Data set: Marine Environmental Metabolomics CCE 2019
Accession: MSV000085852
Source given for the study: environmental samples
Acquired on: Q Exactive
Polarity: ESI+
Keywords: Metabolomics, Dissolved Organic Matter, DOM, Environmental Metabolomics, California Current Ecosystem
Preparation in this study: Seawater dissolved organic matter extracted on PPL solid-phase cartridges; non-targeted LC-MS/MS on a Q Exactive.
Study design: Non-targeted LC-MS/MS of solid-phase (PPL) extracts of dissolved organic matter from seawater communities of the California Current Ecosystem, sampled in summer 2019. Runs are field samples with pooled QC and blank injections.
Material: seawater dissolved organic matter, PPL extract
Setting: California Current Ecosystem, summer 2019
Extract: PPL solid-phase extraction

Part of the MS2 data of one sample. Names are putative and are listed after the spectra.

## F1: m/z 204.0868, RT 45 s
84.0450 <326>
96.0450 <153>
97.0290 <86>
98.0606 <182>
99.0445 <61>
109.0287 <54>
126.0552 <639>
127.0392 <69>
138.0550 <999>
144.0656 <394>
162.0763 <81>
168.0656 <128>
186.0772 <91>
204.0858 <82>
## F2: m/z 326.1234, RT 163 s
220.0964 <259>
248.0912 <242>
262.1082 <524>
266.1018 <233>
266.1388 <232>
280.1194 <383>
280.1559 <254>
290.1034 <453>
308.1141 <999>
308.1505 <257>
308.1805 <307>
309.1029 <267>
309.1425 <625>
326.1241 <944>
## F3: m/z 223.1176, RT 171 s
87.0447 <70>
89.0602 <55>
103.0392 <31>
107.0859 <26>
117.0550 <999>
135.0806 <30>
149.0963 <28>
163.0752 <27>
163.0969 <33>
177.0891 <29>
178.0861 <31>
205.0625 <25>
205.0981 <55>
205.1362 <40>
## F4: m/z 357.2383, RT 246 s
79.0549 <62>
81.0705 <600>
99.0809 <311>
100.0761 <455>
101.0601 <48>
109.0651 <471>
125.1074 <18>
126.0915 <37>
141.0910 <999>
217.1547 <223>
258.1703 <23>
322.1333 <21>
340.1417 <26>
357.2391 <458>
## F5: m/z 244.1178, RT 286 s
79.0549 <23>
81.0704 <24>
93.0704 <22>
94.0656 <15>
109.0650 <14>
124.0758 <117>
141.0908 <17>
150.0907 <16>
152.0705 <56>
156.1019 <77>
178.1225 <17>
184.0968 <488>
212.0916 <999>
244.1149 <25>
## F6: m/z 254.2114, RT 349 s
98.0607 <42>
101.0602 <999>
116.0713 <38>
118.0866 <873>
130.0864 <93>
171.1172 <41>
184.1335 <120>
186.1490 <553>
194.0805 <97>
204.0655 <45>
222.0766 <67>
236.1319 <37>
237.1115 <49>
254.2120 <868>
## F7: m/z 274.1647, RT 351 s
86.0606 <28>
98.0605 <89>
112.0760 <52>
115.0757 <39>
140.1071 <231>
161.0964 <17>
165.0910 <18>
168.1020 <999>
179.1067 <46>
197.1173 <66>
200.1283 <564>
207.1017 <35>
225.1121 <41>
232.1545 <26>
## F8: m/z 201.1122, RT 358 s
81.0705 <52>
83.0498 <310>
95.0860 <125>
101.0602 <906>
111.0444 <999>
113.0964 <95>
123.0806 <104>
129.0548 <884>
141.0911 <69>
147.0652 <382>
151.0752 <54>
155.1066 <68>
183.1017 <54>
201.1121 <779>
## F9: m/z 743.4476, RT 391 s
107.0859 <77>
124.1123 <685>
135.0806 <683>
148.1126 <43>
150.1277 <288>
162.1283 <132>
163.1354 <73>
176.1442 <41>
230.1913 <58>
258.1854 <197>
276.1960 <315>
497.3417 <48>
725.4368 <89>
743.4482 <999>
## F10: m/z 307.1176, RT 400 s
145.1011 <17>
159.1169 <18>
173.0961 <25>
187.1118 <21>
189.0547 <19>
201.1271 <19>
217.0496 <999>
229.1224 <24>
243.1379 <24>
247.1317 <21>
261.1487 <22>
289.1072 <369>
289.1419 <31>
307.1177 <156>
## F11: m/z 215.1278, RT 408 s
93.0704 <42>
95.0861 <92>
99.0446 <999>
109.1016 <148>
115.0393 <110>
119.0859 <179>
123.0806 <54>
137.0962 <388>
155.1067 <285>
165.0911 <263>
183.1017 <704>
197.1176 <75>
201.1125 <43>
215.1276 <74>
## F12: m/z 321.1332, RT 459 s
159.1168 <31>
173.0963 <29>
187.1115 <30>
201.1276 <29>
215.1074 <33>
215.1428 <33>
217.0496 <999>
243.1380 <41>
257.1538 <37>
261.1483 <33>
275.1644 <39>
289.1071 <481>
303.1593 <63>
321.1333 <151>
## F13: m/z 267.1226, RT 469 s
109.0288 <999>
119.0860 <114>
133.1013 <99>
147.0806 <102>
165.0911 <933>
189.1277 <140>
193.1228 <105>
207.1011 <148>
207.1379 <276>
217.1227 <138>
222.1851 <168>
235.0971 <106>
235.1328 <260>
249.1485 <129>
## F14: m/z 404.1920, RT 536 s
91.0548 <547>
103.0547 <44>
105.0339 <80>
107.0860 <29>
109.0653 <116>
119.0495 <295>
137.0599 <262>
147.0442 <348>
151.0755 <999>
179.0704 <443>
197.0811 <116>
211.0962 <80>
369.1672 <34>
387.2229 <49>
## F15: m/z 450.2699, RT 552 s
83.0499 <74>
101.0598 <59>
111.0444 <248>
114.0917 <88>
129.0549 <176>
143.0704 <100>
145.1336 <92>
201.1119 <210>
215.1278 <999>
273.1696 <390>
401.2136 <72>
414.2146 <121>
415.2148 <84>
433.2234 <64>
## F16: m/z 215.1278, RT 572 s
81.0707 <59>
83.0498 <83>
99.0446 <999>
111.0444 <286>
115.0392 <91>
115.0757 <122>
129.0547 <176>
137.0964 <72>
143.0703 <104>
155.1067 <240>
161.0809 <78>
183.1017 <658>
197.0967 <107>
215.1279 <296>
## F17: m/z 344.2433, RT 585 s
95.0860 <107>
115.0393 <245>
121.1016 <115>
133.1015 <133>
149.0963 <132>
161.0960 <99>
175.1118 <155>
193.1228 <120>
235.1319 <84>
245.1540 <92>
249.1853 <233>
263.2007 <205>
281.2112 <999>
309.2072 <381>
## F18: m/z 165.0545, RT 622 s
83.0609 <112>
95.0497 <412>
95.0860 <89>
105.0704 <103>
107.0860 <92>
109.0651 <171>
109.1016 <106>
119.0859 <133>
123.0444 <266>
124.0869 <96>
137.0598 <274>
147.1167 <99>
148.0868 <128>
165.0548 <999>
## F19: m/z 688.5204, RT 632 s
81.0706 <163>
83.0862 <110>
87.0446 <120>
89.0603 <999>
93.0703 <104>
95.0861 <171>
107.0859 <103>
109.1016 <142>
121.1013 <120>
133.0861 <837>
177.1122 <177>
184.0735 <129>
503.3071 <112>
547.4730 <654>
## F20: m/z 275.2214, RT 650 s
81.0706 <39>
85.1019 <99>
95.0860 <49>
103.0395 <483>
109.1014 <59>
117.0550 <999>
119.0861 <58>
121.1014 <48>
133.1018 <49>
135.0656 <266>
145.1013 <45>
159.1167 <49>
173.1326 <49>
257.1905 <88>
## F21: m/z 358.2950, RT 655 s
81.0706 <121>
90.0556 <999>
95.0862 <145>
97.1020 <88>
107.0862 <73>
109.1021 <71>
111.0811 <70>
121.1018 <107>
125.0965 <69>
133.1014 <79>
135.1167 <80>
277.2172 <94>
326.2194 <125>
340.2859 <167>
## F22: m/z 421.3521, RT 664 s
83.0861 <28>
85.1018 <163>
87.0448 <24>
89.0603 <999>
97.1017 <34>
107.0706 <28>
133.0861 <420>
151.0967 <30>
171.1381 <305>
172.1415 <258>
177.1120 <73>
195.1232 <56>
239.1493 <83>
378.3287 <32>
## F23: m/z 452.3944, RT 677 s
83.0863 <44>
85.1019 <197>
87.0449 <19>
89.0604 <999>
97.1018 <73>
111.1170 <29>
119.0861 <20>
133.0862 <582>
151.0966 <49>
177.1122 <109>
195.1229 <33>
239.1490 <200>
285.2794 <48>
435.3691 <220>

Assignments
F1 (204.0868): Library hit: N-acetylglucosamine; C8H15NO6; [M+H-H2O]+; CC(O)=NC1C(O)OC(CO)C(O)C1O. Could also be N-Acetyl-D-Mannosamine (CC(=O)NC(C=O)C(O)C(O)C(O)CO).
Fragment ions: 204.0858 C8H14NO5+ precursor; 186.0772 C8H12NO4+ (H2O lost); 168.0656 C8H10NO3+ (2 H2O lost); 162.0763 C6H12NO4+ (C2H2O lost); 144.0656 C6H10NO3+ (C2H4O2 lost); 138.0550 C7H8NO2+ (CH6O3 lost); 127.0392 C6H7O3+ (C2H7NO2 lost); 126.0552 C6H8NO2+ (C2H6O3 lost); 109.0287 C6H5O2+ (C2H9NO3 lost); 99.0445 C5H7O2+; 98.0606 C5H8NO+; 97.0290 C5H5O2+; 96.0450 C5H6NO+; 84.0450 C4H6NO+
F2 (326.1234): Ion formula C15H20NO7+; adduct and structure open.
Fragment ions: 326.1241 C15H20NO7+ precursor; 308.1141 C15H18NO6+ (H2O lost); 290.1034 C15H16NO5+ (2 H2O lost); 280.1194 C14H18NO5+ (CH2O2 lost); 262.1082 C14H16NO4+ (CH2O2 + H2O lost)
F3 (223.1176): Likely formula C9H18O6 ([M+H]+, ion C9H19O6+). (p = 0.97).
Fragment ions: 117.0550 C5H9O3+; 89.0602 C4H9O2+; 87.0447 C4H7O2+
F4 (357.2383): Ion formula C18H33N2O5+; adduct and structure open. (p = 0.93).
Fragment ions: 357.2391 C18H33N2O5+ precursor; 217.1547 C10H21N2O3+; 141.0910 C8H13O2+; 109.0651 C7H9O+; 101.0601 C5H9O2+; 100.0761 C5H10NO+; 99.0809 C6H11O+; 81.0705 C6H9+; 79.0549 C6H7+
F5 (244.1178): Likely formula C11H17NO5 ([M+H]+, ion C11H18NO5+). (p = 0.97).
Fragment ions: 212.0916 C10H14NO4+ (CH4O lost); 184.0968 C9H14NO3+ (C2H4O2 lost); 156.1019 C8H14NO2+ (C3H4O3 lost); 152.0705 C8H10NO2+ (C3H8O3 lost); 124.0758 C7H10NO+
F6 (254.2114): Ion formula C15H28NO2+; adduct and structure open. (p = 1.00).
Fragment ions: 254.2120 C15H28NO2+ precursor; 186.1490 C10H20NO2+ (C5H8 lost); 184.1335 C10H18NO2+ (C5H10 lost); 130.0864 C6H12NO2+; 118.0866 C5H12NO2+; 101.0602 C5H9O2+; 98.0607 C5H8NO+
F7 (274.1647): Ion formula C13H24NO5+; adduct and structure open.
Fragment ions: 225.1121 C12H17O4+ (CH7NO lost); 200.1283 C10H18NO3+ (C3H6O2 lost); 197.1173 C11H17O3+ (C2H7NO2 lost); 179.1067 C11H15O2+ (C2H9NO3 lost); 168.1020 C9H14NO2+; 140.1071 C8H14NO+; 112.0760 C6H10NO+; 98.0605 C5H8NO+
F8 (201.1122): Ion formula C10H17O4+; adduct and structure open.
Fragment ions: 201.1121 C10H17O4+ precursor; 183.1017 C10H15O3+ (H2O lost); 155.1066 C9H15O2+ (CH2O2 lost); 151.0752 C9H11O2+ (CH6O2 lost); 147.0652 C6H11O4+ (C4H6 lost); 141.0911 C8H13O2+ (C2H4O2 lost); 129.0548 C6H9O3+ (C4H8O lost); 123.0806 C8H11O+ (C2H6O3 lost); 113.0964 C7H13O+ (C3H4O3 lost); 111.0444 C6H7O2+ (C4H10O2 lost); 101.0602 C5H9O2+; 95.0860 C7H11+; 83.0498 C5H7O+; 81.0705 C6H9+
F9 (743.4476): Level 4: C34H59FN8O9 | [M+H]+.
Fragment ions: 743.4482 C34H60FN8O9+ precursor; 725.4368 C34H58FN8O8+ (H2O lost); 176.1442 C12H18N+; 163.1354 C6H16FN4+; 162.1283 C11H16N+; 150.1277 C10H16N+; 148.1126 C10H14N+; 135.0806 C9H11O+; 124.1123 C8H14N+; 107.0859 C8H11+
F10 (307.1176): Likely formula C16H18O6 ([M+H]+, ion C16H19O6+). (p = 0.91).
Fragment ions: 307.1177 C16H19O6+ precursor; 289.1072 C16H17O5+ (H2O lost); 217.0496 C12H9O4+ (C4H10O2 lost)
F11 (215.1278): Ion formula C11H19O4+; adduct and structure open.
Fragment ions: 215.1276 C11H19O4+ precursor; 201.1125 C10H17O4+ (CH2 lost); 197.1176 C11H17O3+ (H2O lost); 183.1017 C10H15O3+ (CH4O lost); 165.0911 C10H13O2+ (CH6O2 lost); 155.1067 C9H15O2+ (C2H4O2 lost); 137.0962 C9H13O+ (C2H6O3 lost); 123.0806 C8H11O+ (C3H8O3 lost); 119.0859 C9H11+ (C2H8O4 lost); 115.0393 C5H7O3+; 109.1016 C8H13+; 99.0446 C5H7O2+; 95.0861 C7H11+; 93.0704 C7H9+
F12 (321.1332): Likely formula C17H20O6 ([M+H]+, ion C17H21O6+). (p = 0.94).
Fragment ions: 321.1333 C17H21O6+ precursor; 243.1380 C16H19O2+ (CH2O4 lost); 217.0496 C12H9O4+
F13 (267.1226): Ion formula C14H19O5+; adduct and structure open.
Fragment ions: 235.0971 C13H15O4+ (CH4O lost); 193.1228 C12H17O2+ (C2H2O3 lost); 189.1277 C13H17O+ (CH2O4 lost); 165.0911 C10H13O2+; 147.0806 C10H11O+; 133.1013 C10H13+; 119.0860 C9H11+; 109.0288 C6H5O2+
F14 (404.1920): Likely formula C18H26O9 ([M+NH4]+, ion C18H30NO9+). (p = 0.87).
Fragment ions: 197.0811 C10H13O4+; 179.0704 C10H11O3+; 151.0755 C9H11O2+; 147.0442 C9H7O2+; 137.0599 C8H9O2+; 119.0495 C8H7O+; 109.0653 C7H9O+; 105.0339 C7H5O+; 103.0547 C8H7+; 91.0548 C7H7+
F15 (450.2699): Likely formula C21H36O9 ([M+NH4]+, ion C21H40NO9+).
Fragment ions: 215.1278 C11H19O4+; 201.1119 C10H17O4+; 143.0704 C7H11O3+; 129.0549 C6H9O3+; 111.0444 C6H7O2+; 101.0598 C5H9O2+; 83.0499 C5H7O+
F16 (215.1278): Likely formula C11H18O4 ([M+H]+, ion C11H19O4+). Likely class: Keto acids and derivatives. (p = 0.93).
Possible structures for C11H18O4 [M+H]+ (probability): 0.18 methyl 4,6-dioxodecanoate, CCCCC(=O)CC(=O)CCC(=O)OC; 0.03 methyl 6,9-dioxodecanoate, COC(=O)CCCCC(=O)CCC(C)=O; 0.79 other
Fragment ions: 215.1279 C11H19O4+ precursor; 183.1017 C10H15O3+ (CH4O lost); 161.0809 C7H13O4+ (C4H6 lost); 155.1067 C9H15O2+ (C2H4O2 lost); 143.0703 C7H11O3+ (C4H8O lost); 137.0964 C9H13O+ (C2H6O3 lost); 129.0547 C6H9O3+ (C5H10O lost); 115.0757 C6H11O2+; 115.0392 C5H7O3+; 111.0444 C6H7O2+; 99.0446 C5H7O2+; 83.0498 C5H7O+; 81.0707 C6H9+
F17 (344.2433): Likely formula C18H30O5 ([M+NH4]+, ion C18H34NO5+). (p = 0.97).
Fragment ions: 309.2072 C18H29O4+ (H2O + NH3 lost); 281.2112 C17H29O3+ (CH5NO2 lost); 263.2007 C17H27O2+ (CH7NO3 lost); 249.1853 C16H25O2+ (C2H9NO3 lost); 245.1540 C16H21O2+ (C2H13NO3 lost); 175.1118 C12H15O+; 161.0960 C11H13O+; 149.0963 C10H13O+; 133.1015 C10H13+; 121.1016 C9H13+; 115.0393 C5H7O3+; 95.0860 C7H11+
F18 (165.0545): Ion formula C9H9O3+; adduct and structure open.
Fragment ions: 165.0548 C9H9O3+ precursor; 137.0598 C8H9O2+ (CO lost); 123.0444 C7H7O2+ (C2H2O lost); 109.0651 C7H9O+ (C2O2 lost); 95.0497 C6H7O+ (C3H2O2 lost)
F19 (688.5204): Likely formula C34H70O12 ([M+NH4]+, ion C34H74NO12+). Likely class: Organooxygen compounds.
Possible structures for C34H70O12 [M+NH4]+ (probability): 0.50 CCCCCCCCCCCCOCCOCCOCCOCCOCCOCCOCCOCCOCCOCCOCCO; 0.50 other
Fragment ions: 503.3071 C22H47O12+; 184.0735 C9H12O4+•; 177.1122 C8H17O4+; 133.0861 C6H13O3+; 121.1013 C9H13+; 109.1016 C8H13+; 107.0859 C8H11+; 95.0861 C7H11+; 93.0703 C7H9+; 89.0603 C4H9O2+; 87.0446 C4H7O2+; 83.0862 C6H11+; 81.0706 C6H9+
F20 (275.2214): Likely formula C15H30O4 ([M+H]+, ion C15H31O4+). (p = 0.95).
Fragment ions: 173.1326 C13H17+; 159.1167 C12H15+; 135.0656 C5H11O4+; 133.1018 C10H13+; 121.1014 C9H13+; 119.0861 C9H11+; 117.0550 C5H9O3+; 109.1014 C8H13+; 103.0395 C4H7O3+; 95.0860 C7H11+; 85.1019 C6H13+
F21 (358.2950): Ion formula C20H40NO4+; adduct and structure open. Likely class: Carboxylic acids and derivatives.
Fragment ions: 340.2859 C20H38NO3+ (H2O lost); 277.2172 C18H29O2+ (C2H11NO2 lost); 135.1167 C10H15+; 133.1014 C10H13+; 125.0965 C8H13O+; 121.1018 C9H13+; 111.0811 C7H11O+; 109.1021 C8H13+; 107.0862 C8H11+; 97.1020 C7H13+; 95.0862 C7H11+; 90.0556 C3H8NO2+; 81.0706 C6H9+
F22 (421.3521): Ion formula C23H49O6+; adduct and structure open. Likely class: Organooxygen compounds. (p = 1.00).
Fragment ions: 239.1493 C10H23O6+; 195.1232 C8H19O5+; 171.1381 C10H19O2+; 85.1018 C6H13+
F23 (452.3944): Likely formula C24H50O6 ([M+NH4]+, ion C24H54NO6+). (p = 0.96).
Possible structures for C24H50O6 [M+NH4]+ (probability): 0.54 CCCCCCCCCCCCCCOCCOCCOCCOCCOCCO; 0.46 other
Fragment ions: 435.3691 C24H51O6+ (NH3 lost); 239.1490 C10H23O6+; 151.0966 C6H15O4+; 97.1018 C7H13+; 85.1019 C6H13+; 83.0863 C6H11+
